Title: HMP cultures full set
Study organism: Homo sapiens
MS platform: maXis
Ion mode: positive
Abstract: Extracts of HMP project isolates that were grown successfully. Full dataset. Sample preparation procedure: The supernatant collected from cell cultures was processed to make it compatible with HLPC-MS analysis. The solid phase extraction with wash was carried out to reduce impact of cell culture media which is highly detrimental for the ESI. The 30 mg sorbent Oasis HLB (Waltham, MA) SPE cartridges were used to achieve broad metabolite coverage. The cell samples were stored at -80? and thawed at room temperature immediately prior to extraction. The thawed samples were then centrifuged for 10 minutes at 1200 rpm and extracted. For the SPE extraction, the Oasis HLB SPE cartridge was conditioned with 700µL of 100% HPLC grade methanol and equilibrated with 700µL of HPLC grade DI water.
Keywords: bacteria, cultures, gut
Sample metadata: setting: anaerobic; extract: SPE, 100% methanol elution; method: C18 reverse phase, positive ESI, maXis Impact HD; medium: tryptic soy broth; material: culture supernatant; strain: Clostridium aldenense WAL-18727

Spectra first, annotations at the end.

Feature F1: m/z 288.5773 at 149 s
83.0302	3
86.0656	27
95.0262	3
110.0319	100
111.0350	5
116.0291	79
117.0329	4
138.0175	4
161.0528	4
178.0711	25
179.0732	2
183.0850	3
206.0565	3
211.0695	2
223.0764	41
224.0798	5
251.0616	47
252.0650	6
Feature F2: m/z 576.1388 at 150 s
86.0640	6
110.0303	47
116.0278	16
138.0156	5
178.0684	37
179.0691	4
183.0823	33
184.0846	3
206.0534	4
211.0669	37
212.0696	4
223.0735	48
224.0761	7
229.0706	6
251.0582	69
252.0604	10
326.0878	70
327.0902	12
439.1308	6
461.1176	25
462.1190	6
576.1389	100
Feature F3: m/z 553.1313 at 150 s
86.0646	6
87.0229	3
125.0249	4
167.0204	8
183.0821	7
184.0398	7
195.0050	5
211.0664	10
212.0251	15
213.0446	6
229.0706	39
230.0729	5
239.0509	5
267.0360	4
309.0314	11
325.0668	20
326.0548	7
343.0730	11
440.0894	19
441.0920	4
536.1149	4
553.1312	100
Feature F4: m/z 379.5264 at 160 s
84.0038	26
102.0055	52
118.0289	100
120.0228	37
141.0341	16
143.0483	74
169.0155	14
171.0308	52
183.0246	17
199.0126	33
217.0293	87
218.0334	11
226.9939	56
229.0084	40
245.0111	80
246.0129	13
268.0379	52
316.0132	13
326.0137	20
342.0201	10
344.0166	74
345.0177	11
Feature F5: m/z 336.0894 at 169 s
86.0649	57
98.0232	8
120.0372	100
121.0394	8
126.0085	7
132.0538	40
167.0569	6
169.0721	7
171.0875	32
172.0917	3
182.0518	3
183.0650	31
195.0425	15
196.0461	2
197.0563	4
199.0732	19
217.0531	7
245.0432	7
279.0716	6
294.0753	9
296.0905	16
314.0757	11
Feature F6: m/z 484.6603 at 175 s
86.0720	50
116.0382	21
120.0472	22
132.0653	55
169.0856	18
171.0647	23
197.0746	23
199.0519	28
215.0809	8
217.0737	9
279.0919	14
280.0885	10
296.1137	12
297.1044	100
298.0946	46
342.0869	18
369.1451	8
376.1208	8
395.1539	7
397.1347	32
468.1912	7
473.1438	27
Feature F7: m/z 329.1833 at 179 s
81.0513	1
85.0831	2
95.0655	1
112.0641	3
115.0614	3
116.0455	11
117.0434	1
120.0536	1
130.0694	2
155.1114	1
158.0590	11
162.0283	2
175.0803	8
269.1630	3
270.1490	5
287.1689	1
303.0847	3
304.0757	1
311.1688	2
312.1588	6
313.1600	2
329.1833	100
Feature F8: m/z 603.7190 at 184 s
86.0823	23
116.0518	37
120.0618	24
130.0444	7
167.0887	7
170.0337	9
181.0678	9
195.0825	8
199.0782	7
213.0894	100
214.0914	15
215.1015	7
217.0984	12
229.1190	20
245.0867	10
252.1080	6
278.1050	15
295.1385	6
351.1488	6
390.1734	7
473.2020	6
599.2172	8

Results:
F1 (288.5773): Unknown.
F2 (576.1388): No confident match or formula.
F3 (553.1313): No confident match or formula.
F4 (379.5264): Not annotated.
F5 (336.0894): Unassigned.
F6 (484.6603): Unassigned.
F7 (329.1833): Unknown.
F8 (603.7190): Unknown.
